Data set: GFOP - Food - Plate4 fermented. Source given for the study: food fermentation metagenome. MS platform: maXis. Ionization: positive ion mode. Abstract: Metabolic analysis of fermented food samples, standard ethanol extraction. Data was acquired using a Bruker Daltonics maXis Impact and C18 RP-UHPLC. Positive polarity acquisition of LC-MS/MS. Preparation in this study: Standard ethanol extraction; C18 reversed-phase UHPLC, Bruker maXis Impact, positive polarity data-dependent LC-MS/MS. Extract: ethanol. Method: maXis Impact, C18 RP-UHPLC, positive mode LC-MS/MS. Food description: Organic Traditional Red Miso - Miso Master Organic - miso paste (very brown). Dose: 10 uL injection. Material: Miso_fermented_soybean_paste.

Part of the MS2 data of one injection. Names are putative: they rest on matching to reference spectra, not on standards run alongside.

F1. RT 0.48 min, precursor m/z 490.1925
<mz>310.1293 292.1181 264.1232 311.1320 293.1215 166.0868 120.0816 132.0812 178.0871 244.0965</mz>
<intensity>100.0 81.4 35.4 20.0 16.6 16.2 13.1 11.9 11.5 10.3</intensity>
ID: Likely formula C21H31NO12 ([M+H]+, ion C21H32NO12+). Class: Carboxylic acids and derivatives.
Possible structures for C21H31NO12 [M+H]+ (probability): O=C(O)C(Cc1ccccc1)NCC1(O)OCC(O)C(OC2OC(CO)C(O)C(O)C2O)C1O (0.24); O=C(O)C(Cc1ccccc1)NCC1(O)OC(CO)C(OC2OC(CO)C(O)C(O)C2O)C1O (in silico) (0.06); other (0.70)
Peak formulas, by exact mass: 310.1293 = C15H20NO6+; 292.1181 = C15H18NO5+; 264.1232 = C14H18NO4+; 178.0871 = C10H12NO2+; 166.0868 = C9H12NO2+; 132.0812 = C9H10N+; 120.0816 = C8H10N+

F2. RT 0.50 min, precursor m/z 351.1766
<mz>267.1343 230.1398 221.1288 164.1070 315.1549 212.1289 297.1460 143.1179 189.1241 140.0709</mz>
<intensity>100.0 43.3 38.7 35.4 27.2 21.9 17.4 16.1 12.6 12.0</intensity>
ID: Likely formula C14H26N2O8 ([M+H]+, ion C14H27N2O8+). Class: Carboxylic acids and derivatives.
Possible structures for C14H26N2O8 [M+H]+ (probability): CC(C)CC(NCC(=O)C(O)C(O)C(O)CO)C(=O)NCC(=O)O (in silico) (0.10); CCC(C)C(NCC(=O)C(O)C(O)C(O)CO)C(=O)NCC(=O)O (in silico) (0.04); other (0.86)
Peak formulas, by exact mass: 297.1460 = C14H21N2O5+ loss of 3 H2O; 267.1343 = C13H19N2O4+ loss of CH8O4; 230.1398 = C11H20NO4+; 221.1288 = C12H17N2O2+; 212.1289 = C11H18NO3+; 189.1241 = C8H17N2O3+; 164.1070 = C10H14NO+; 143.1179 = C7H15N2O+; 140.0709 = C7H10NO2+

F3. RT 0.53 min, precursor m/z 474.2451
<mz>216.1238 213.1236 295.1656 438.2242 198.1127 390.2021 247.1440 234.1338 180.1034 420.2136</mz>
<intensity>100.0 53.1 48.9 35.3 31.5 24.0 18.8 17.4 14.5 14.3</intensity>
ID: Likely formula C21H35N3O9 ([M+H]+, ion C21H36N3O9+).
Possible structures for C21H35N3O9 [M+H]+ (probability): CC(C)C(NCC(=O)C(O)C(O)C(O)CO)C(=O)N1CCCC1C(=O)N1CCCC1C(=O)O (in silico) (0.21); other (0.79)
Peak formulas, by exact mass: 438.2242 = C21H32N3O7+ loss of 2 H2O; 420.2136 = C21H30N3O6+ loss of 3 H2O; 390.2021 = C17H30N2O8+•; 295.1656 = C15H23N2O4+; 247.1440 = C14H19N2O2+; 234.1338 = C10H20NO5+; 216.1238 = C10H18NO4+; 213.1236 = C10H17N2O3+; 198.1127 = C10H16NO3+; 180.1034 = C10H14NO2+

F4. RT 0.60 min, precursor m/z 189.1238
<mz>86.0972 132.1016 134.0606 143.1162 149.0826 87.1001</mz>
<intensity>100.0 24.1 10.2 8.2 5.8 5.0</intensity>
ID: Likely formula C8H16N2O3 ([M+H]+, ion C8H17N2O3+).
Possible structures for C8H16N2O3 [M+H]+ (probability): Gly-Ile, CCC(C)C(NC(=O)CN)C(=O)O (0.15); Gly-Leu, CC(C)CC(NC(=O)CN)C(=O)O (0.12); other (0.73)
Peak formulas, by exact mass: 132.1016 = C6H14NO2+ loss of C2H3NO; 86.0972 = C5H12N+

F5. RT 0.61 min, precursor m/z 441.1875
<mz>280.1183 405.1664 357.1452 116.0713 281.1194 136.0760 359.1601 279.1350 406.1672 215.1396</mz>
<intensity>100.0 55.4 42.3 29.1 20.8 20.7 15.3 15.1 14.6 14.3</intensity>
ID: Likely formula C20H28N2O9 ([M+H]+, ion C20H29N2O9+).
Possible structures for C20H28N2O9 [M+H]+ (probability): O=C(CNC(Cc1ccc(O)cc1)C(=O)N1CCCC1C(=O)O)C(O)C(O)C(O)CO (in silico) (0.07); O=C(O)C1CCCN1C(=O)C(Cc1ccc(O)cc1)NCC1(O)OC(CO)C(O)C1O (in silico) (0.06); other (0.87)
Peak formulas, by exact mass: 405.1664 = C20H25N2O7+ loss of 2 H2O; 359.1601 = C19H23N2O5+ loss of CH6O4; 357.1452 = C19H21N2O5+ loss of CH8O4; 280.1183 = C14H18NO5+; 279.1350 = C14H19N2O4+; 215.1396 = C10H19N2O3+; 136.0760 = C8H10NO+; 116.0713 = C5H10NO2+

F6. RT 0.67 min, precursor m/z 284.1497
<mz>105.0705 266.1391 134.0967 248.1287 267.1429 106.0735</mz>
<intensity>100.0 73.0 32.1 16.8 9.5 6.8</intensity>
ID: Likely formula C14H21NO5 ([M+H]+, ion C14H22NO5+).
Possible structures for C14H21NO5 [M+H]+ (probability): 3,4,5,6-tetrahydroxy-2-(2-phenylethylamino)hexanal, O=CC(NCCc1ccccc1)C(O)C(O)C(O)CO (0.14); OCC1OC(O)(CNCCc2ccccc2)C(O)C1O (in silico) (0.05); OC1COC(O)(CNCCc2ccccc2)C(O)C1O (in silico) (0.05); OCC1(O)OC(CNCCc2ccccc2)C(O)C1O (0.03); other (0.73)
Peak formulas, by exact mass: 266.1391 = C14H20NO4+ loss of H2O; 248.1287 = C14H18NO3+ loss of 2 H2O; 134.0967 = C9H12N+; 105.0705 = C8H9+

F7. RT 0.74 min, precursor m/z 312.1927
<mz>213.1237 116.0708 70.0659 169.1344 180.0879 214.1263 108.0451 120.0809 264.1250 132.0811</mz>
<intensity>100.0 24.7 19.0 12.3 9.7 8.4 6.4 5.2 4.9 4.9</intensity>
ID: Level 3: C15H25N3O4 | [M+H]+ | Val-pro-pro or isomer | CC(C)C(N)C(=O)N1CCCC1C(=O)N1CCCC1C(=O)O.
Peak formulas, by exact mass: 213.1237 = C10H17N2O3+ loss of C5H9NO; 169.1344 = C9H17N2O+; 116.0708 = C5H10NO2+; 70.0659 = C4H8N+

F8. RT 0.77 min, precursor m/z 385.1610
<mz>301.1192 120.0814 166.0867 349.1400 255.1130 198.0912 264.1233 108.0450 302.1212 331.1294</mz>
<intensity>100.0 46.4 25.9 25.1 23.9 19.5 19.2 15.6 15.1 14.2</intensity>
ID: Likely formula C17H24N2O8 ([M+H]+, ion C17H25N2O8+). Class: Carboxylic acids and derivatives.
Possible structures for C17H24N2O8 [M+H]+ (probability): O=C(CNCC(=O)C(O)C(O)C(O)CO)NC(Cc1ccccc1)C(=O)O (in silico) (0.12); O=C(CNC1C(O)OC(CO)C(O)C1O)NC(Cc1ccccc1)C(=O)O (in silico) (0.05); other (0.83)
Peak formulas, by exact mass: 349.1400 = C17H21N2O6+ loss of 2 H2O; 331.1294 = C17H19N2O5+ loss of 3 H2O; 301.1192 = C16H17N2O4+ loss of CH8O4; 264.1233 = C14H18NO4+; 255.1130 = C15H15N2O2+; 198.0912 = C13H12NO+; 166.0867 = C9H12NO2+; 120.0814 = C8H10N+; 108.0450 = C6H6NO+

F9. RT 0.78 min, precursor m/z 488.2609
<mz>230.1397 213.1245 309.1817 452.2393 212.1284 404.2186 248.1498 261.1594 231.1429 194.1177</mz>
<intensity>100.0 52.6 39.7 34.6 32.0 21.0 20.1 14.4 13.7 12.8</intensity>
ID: Likely formula C22H37N3O9 ([M+H]+, ion C22H38N3O9+).
Possible structures for C22H37N3O9 [M+H]+ (probability): CC(C)CC(NCC(=O)C(O)C(O)C(O)CO)C(=O)N1CCCC1C(=O)N1CCCC1C(=O)O (in silico) (0.10); CCC(C)C(NCC(=O)C(O)C(O)C(O)CO)C(=O)N1CCCC1C(=O)N1CCCC1C(=O)O (in silico) (0.06); other (0.84)
Peak formulas, by exact mass: 452.2393 = C22H34N3O7+ loss of 2 H2O; 404.2186 = C21H30N3O5+ loss of CH8O4; 309.1817 = C16H25N2O4+; 248.1498 = C11H22NO5+; 230.1397 = C11H20NO4+; 213.1245 = C10H17N2O3+; 212.1284 = C11H18NO3+; 194.1177 = C11H16NO2+

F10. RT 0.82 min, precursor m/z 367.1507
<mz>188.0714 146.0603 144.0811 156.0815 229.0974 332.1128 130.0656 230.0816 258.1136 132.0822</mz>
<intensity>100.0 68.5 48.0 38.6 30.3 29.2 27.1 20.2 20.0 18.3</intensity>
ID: C17H22N2O7, [M+H]+: 1-beta-D-Glucopyranosyl-L-tryptophan or an isomer (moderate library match). NC(Cc1cn(C2OC(CO)C(O)C(O)C2O)c2ccccc12)C(=O)O. Belongs to Nucleosides, nucleotides, and analogues > Nucleoside and nucleotide analogues.
Peak formulas, by exact mass: 332.1128 = C17H18NO6+ loss of H2O + NH3; 258.1136 = C15H16NO3+; 230.0816 = C13H12NO3+; 229.0974 = C13H13N2O2+; 188.0714 = C11H10NO2+; 156.0815 = C11H10N+; 146.0603 = C9H8NO+; 144.0811 = C10H10N+; 132.0822 = C9H10N+; 130.0656 = C9H8N+

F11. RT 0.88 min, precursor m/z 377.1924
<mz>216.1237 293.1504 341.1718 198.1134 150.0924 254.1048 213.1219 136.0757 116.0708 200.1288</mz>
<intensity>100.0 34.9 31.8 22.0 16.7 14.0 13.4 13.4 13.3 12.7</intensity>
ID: Likely formula C16H28N2O8 ([M+H]+, ion C16H29N2O8+). Class: Carboxylic acids and derivatives.
Possible structures for C16H28N2O8 [M+H]+ (probability): CC(C)C(NCC(=O)C(O)C(O)C(O)CO)C(=O)N1CCCC1C(=O)O (in silico) (0.14); other (0.86)
Peak formulas, by exact mass: 341.1718 = C16H25N2O6+ loss of 2 H2O; 293.1504 = C15H21N2O4+ loss of CH8O4; 216.1237 = C10H18NO4+; 200.1288 = C10H18NO3+; 198.1134 = C10H16NO3+; 150.0924 = C9H12NO+; 136.0757 = C8H10NO+; 116.0708 = C5H10NO2+

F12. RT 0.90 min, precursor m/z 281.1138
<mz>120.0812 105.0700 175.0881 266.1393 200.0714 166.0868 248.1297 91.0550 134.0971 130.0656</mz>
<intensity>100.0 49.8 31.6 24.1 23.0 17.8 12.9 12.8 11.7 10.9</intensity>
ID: [M+H]+ of C13H16N2O5: Asp-Phe, NC(CC(=O)O)C(=O)NC(Cc1ccccc1)C(=O)O, or an isomer much like it.
Possible structures for C13H16N2O5 [M+H]+ (probability): Asp-Phe, NC(CC(=O)O)C(=O)NC(Cc1ccccc1)C(=O)O (0.95); other (0.05)
Peak formulas, by exact mass: 200.0714 = C12H10NO2+ loss of CH7NO3; 175.0881 = C10H11N2O+; 166.0868 = C9H12NO2+; 134.0971 = C9H12N+; 130.0656 = C9H8N+; 120.0812 = C8H10N+; 105.0700 = C8H9+; 91.0550 = C7H7+

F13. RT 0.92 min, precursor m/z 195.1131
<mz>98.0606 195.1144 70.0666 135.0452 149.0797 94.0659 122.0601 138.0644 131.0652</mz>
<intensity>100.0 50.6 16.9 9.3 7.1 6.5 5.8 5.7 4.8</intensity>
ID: Composition C10H15N2O2+; not identified further.
Peak formulas, by exact mass: 195.1144 = precursor; 135.0452 = C8H7O2+ loss of C2H8N2; 122.0601 = C7H8NO+ loss of C3H7NO; 98.0606 = C5H8NO+ loss of C5H7NO; 94.0659 = C6H8N+

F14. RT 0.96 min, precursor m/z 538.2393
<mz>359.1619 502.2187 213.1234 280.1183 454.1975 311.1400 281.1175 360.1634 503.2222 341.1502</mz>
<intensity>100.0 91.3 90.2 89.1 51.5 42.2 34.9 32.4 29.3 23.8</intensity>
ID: Likely formula C25H35N3O10 ([M+H]+, ion C25H36N3O10+).
Possible structures for C25H35N3O10 [M+H]+ (probability): O=C(CNC(Cc1ccc(O)cc1)C(=O)N1CCCC1C(=O)N1CCCC1C(=O)O)C(O)C(O)C(O)CO (in silico) (0.21); other (0.79)
Peak formulas, by exact mass: 502.2187 = C25H32N3O8+ loss of 2 H2O; 454.1975 = C24H28N3O6+ loss of CH8O4; 359.1619 = C19H23N2O5+; 341.1502 = C19H21N2O4+; 311.1400 = C18H19N2O3+; 281.1175 = C18H17O3+; 280.1183 = C14H18NO5+; 213.1234 = C10H17N2O3+

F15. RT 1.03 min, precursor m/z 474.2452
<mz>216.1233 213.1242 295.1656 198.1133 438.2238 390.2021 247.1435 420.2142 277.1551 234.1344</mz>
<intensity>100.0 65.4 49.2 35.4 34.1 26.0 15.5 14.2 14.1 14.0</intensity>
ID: Likely formula C21H35N3O9 ([M+H]+, ion C21H36N3O9+).
Possible structures for C21H35N3O9 [M+H]+ (probability): CC(C)C(NCC(=O)C(O)C(O)C(O)CO)C(=O)N1CCCC1C(=O)N1CCCC1C(=O)O (in silico) (0.21); other (0.79)
Peak formulas, by exact mass: 438.2238 = C21H32N3O7+ loss of 2 H2O; 420.2142 = C21H30N3O6+ loss of 3 H2O; 390.2021 = C17H30N2O8+•; 295.1656 = C15H23N2O4+; 277.1551 = C15H21N2O3+; 234.1344 = C10H20NO5+; 216.1233 = C10H18NO4+; 213.1242 = C10H17N2O3+; 198.1133 = C10H16NO3+

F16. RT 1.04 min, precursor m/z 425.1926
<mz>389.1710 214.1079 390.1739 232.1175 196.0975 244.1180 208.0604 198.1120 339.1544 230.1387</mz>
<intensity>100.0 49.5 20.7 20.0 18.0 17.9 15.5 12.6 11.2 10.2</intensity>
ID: Likely formula C20H28N2O8 ([M+H]+, ion C20H29N2O8+). Class: Carboxylic acids and derivatives.
Possible structures for C20H28N2O8 [M+H]+ (probability): O=C(O)C(Cc1ccccc1)NC(=O)C1CCCN1CC(=O)C(O)C(O)C(O)CO (in silico) (0.18); O=C(O)C(Cc1ccccc1)NC(=O)C1CCCN1CC1(O)OC(CO)C(O)C1O (in silico) (0.06); other (0.76)
Peak formulas, by exact mass: 389.1710 = C20H25N2O6+ loss of 2 H2O; 244.1180 = C11H18NO5+; 230.1387 = C11H20NO4+; 214.1079 = C10H16NO4+; 208.0604 = C10H10NO4+; 196.0975 = C10H14NO3+

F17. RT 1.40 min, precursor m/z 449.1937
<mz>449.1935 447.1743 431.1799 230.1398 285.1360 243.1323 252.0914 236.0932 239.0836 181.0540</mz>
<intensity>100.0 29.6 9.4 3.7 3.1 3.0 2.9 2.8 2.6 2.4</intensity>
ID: Not annotated.

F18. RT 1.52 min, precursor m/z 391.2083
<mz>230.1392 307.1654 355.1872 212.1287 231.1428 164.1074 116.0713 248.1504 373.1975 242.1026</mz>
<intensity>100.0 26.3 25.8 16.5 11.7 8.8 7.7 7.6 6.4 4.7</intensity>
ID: Likely formula C17H30N2O8 ([M+H]+, ion C17H31N2O8+). Class: Carboxylic acids and derivatives.
Possible structures for C17H30N2O8 [M+H]+ (probability): CC(C)CC(NCC(=O)C(O)C(O)C(O)CO)C(=O)N1CCCC1C(=O)O (in silico) (0.17); CCC(C)C(NCC(=O)C(O)C(O)C(O)CO)C(=O)N1CCCC1C(=O)O (in silico) (0.03); other (0.80)
Peak formulas, by exact mass: 373.1975 = C17H29N2O7+ loss of H2O; 355.1872 = C17H27N2O6+ loss of 2 H2O; 307.1654 = C16H23N2O4+ loss of CH8O4; 248.1504 = C11H22NO5+; 242.1026 = C11H16NO5+; 230.1392 = C11H20NO4+; 212.1287 = C11H18NO3+; 164.1074 = C10H14NO+; 116.0713 = C5H10NO2+

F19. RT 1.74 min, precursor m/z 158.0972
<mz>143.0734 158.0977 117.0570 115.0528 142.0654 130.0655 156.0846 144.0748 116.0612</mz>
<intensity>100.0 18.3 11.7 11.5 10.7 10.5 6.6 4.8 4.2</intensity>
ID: Composition C11H12N+; not identified further. Possibly formed in the source.
Peak formulas, by exact mass: 158.0977 = precursor; 143.0734 = C10H9N+•; 142.0654 = C10H8N+ loss of CH4; 130.0655 = C9H8N+ loss of C2H4; 117.0570 = C8H7N+•

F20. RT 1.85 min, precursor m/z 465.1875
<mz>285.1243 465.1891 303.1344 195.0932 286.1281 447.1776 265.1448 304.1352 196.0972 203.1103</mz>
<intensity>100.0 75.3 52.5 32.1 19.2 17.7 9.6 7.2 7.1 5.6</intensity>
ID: Likely formula C22H28N2O9 ([M+H]+, ion C22H29N2O9+).
Peak formulas, by exact mass: 465.1891 = precursor; 447.1776 = C22H27N2O8+ loss of H2O; 303.1344 = C16H19N2O4+; 285.1243 = C16H17N2O3+; 265.1448 = C15H21O4+; 195.0932 = C13H11N2+

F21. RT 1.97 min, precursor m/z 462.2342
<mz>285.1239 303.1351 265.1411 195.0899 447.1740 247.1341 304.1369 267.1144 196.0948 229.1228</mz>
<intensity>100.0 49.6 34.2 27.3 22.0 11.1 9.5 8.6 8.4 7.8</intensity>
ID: Unassigned.

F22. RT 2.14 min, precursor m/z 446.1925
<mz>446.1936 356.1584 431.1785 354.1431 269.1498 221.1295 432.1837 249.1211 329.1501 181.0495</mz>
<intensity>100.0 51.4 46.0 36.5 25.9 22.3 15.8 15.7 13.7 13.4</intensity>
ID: Not annotated.

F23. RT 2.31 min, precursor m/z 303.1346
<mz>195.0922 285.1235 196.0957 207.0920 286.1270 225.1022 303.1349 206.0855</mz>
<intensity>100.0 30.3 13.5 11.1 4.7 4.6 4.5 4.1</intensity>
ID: Composition C16H19N2O4+; not identified further. Class: Harmala alkaloids.
Peak formulas, by exact mass: 303.1349 = precursor; 285.1235 = C16H17N2O3+ loss of H2O; 225.1022 = C14H13N2O+ loss of C2H6O3; 207.0920 = C14H11N2+ loss of C2H8O4; 195.0922 = C13H11N2+

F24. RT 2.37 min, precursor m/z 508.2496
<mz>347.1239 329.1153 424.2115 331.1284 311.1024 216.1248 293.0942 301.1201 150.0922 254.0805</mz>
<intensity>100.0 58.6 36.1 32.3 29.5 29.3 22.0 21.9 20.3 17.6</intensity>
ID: No confident match or formula.

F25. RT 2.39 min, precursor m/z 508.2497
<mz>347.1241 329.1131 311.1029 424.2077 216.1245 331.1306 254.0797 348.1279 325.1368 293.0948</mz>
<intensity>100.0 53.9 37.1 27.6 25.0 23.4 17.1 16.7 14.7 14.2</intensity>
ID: No annotation.

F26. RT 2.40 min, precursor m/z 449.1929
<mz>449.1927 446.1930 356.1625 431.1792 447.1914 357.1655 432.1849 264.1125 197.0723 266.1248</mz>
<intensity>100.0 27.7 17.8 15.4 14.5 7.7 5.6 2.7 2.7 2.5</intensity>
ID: No annotation.

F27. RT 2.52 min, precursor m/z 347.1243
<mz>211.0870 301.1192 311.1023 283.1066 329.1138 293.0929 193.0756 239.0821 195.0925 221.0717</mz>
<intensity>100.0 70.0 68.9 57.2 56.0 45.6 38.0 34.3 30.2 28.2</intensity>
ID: Composition C17H19N2O6+; not identified further.
Peak formulas, by exact mass: 329.1138 = C17H17N2O5+ loss of H2O; 301.1192 = C16H17N2O4+ loss of CH2O2; 293.0929 = C17H13N2O3+ loss of 3 H2O; 283.1066 = C13H17NO6+•; 239.0821 = C14H11N2O2+; 221.0717 = C14H9N2O+; 211.0870 = C13H11N2O+; 195.0925 = C13H11N2+

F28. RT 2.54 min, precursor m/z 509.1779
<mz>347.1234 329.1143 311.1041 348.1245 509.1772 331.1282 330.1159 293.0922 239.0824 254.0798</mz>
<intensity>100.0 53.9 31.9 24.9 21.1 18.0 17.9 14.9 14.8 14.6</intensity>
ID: Not annotated.

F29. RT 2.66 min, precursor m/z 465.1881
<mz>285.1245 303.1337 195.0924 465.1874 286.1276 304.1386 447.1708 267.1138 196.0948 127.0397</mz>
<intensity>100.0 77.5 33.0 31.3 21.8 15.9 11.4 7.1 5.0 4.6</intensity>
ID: Likely formula C22H28N2O9 ([M+H]+, ion C22H29N2O9+). Class: Harmala alkaloids.
Peak formulas, by exact mass: 465.1874 = precursor; 285.1245 = C16H17N2O3+; 267.1138 = C16H15N2O2+; 195.0924 = C13H11N2+; 127.0397 = C6H7O3+

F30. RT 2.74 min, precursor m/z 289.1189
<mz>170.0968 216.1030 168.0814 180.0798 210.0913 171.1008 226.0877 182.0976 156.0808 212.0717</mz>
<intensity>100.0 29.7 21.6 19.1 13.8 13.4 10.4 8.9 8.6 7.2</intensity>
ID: Likely formula C15H16N2O4 ([M+H]+, ion C15H17N2O4+).
Possible structures for C15H16N2O4 [M+H]+ (probability): O=C(O)CCC1NC(C(=O)O)Cc2c1[nH]c1ccccc21 (0.49); O=C(O)CCC1(C(=O)O)NCCc2c1[nH]c1ccccc21 (0.09); other (0.42)
Peak formulas, by exact mass: 226.0877 = C14H12NO2+ loss of CH5NO2; 216.1030 = C13H14NO2+ loss of C2H3NO2; 212.0717 = C13H10NO2+ loss of C2H7NO2; 210.0913 = C14H12NO+ loss of CH5NO3; 182.0976 = C13H12N+; 170.0968 = C12H12N+; 168.0814 = C12H10N+; 156.0808 = C11H10N+

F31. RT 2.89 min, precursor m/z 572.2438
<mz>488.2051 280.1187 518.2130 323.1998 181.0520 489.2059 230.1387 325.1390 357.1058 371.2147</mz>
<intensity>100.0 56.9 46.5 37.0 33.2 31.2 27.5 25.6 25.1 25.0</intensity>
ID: Formula only (level 4): C27H31F2N7O5, [M+H]+.
Peak formulas, by exact mass: 518.2130 = C27H26F2N7O2+ loss of 3 H2O; 357.1058 = C19H15F2N2O3+

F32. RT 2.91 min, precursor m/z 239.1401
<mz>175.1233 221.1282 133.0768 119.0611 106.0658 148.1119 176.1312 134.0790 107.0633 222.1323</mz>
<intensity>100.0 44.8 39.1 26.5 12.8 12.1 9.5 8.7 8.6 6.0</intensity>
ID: Likely formula C12H18N2O3 ([M+H]+, ion C12H19N2O3+). Class: Carboxylic acids and derivatives.
Peak formulas, by exact mass: 221.1282 = C12H17N2O2+ loss of H2O; 175.1233 = C11H15N2+ loss of CH2O2 + H2O; 148.1119 = C10H14N+ loss of C2H5NO3; 133.0768 = C8H9N2+; 119.0611 = C7H7N2+; 106.0658 = C7H8N+

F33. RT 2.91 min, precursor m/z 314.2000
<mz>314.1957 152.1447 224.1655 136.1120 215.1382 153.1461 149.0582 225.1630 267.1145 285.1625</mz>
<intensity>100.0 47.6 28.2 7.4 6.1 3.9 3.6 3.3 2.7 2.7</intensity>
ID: Unknown.

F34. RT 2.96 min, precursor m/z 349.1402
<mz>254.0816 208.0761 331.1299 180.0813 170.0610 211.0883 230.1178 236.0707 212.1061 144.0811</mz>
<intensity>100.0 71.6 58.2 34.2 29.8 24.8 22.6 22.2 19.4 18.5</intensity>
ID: Likely formula C17H20N2O6 ([M+H]+, ion C17H21N2O6+).
Peak formulas, by exact mass: 331.1299 = C17H19N2O5+ loss of H2O; 254.0816 = C15H12NO3+ loss of C2H9NO3; 236.0707 = C15H10NO2+; 230.1178 = C14H16NO2+; 208.0761 = C14H10NO+; 180.0813 = C13H10N+; 170.0610 = C11H8NO+; 144.0811 = C10H10N+

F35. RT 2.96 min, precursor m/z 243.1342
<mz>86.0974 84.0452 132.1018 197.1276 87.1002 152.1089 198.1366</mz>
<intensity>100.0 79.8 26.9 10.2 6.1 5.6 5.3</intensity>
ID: Composition C11H19N2O4+; not identified further.
Peak formulas, by exact mass: 132.1018 = C6H14NO2+; 86.0974 = C5H12N+; 84.0452 = C4H6NO+

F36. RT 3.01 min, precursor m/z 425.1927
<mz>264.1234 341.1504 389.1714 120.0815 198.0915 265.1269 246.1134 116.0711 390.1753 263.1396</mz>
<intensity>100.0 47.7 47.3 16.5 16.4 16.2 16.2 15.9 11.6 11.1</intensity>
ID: Likely formula C20H28N2O8 ([M+H]+, ion C20H29N2O8+). Class: Carboxylic acids and derivatives.
Possible structures for C20H28N2O8 [M+H]+ (probability): O=C(CNC(Cc1ccccc1)C(=O)N1CCCC1C(=O)O)C(O)C(O)C(O)CO (in silico) (0.19); O=C(O)C1CCCN1C(=O)C(Cc1ccccc1)NCC1(O)OC(CO)C(O)C1O (in silico) (0.04); other (0.77)
Peak formulas, by exact mass: 389.1714 = C20H25N2O6+ loss of 2 H2O; 341.1504 = C19H21N2O4+ loss of CH8O4; 264.1234 = C14H18NO4+; 263.1396 = C14H19N2O3+; 246.1134 = C14H16NO3+; 198.0915 = C13H12NO+; 120.0815 = C8H10N+; 116.0711 = C5H10NO2+

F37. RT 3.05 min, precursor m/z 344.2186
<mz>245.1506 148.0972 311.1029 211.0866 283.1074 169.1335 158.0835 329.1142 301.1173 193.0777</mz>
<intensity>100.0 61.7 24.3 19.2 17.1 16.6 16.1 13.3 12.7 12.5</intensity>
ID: Likely formula C16H29N3O5 ([M+H]+, ion C16H30N3O5+). Class: Carboxylic acids and derivatives.
Peak formulas, by exact mass: 245.1506 = C11H21N2O4+ loss of C5H9NO; 169.1335 = C9H17N2O+; 158.0835 = C10H10N2+•; 148.0972 = C6H14NO3+

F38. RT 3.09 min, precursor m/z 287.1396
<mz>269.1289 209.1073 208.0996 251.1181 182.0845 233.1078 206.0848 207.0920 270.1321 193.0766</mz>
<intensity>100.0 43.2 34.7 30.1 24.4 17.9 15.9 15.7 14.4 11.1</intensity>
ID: Likely formula C16H18N2O3 ([M+H]+, ion C16H19N2O3+). Class: Harmala alkaloids.
Possible structures for C16H18N2O3 [M+H]+ (probability): 5-(9H-pyrido[3,4-b]indol-1-yl)pentane-1,2,5-triol, OCC(O)CCC(O)c1nccc2c1[nH]c1ccccc12 (in silico) (0.07); CC(C(O)CO)C(O)c1nccc2c1[nH]c1ccccc12 (in silico) (0.05); OCC(O)C(O)CCc1nccc2c1[nH]c1ccccc12 (in silico) (0.03); other (0.85)
Peak formulas, by exact mass: 269.1289 = C16H17N2O2+ loss of H2O; 251.1181 = C16H15N2O+ loss of 2 H2O; 233.1078 = C16H13N2+ loss of 3 H2O; 209.1073 = C14H13N2+ loss of C2H6O3; 208.0996 = C14H12N2+•; 207.0920 = C14H11N2+ loss of C2H8O3; 206.0848 = C14H10N2+•; 193.0766 = C13H9N2+ loss of C3H10O3; 182.0845 = C12H10N2+•
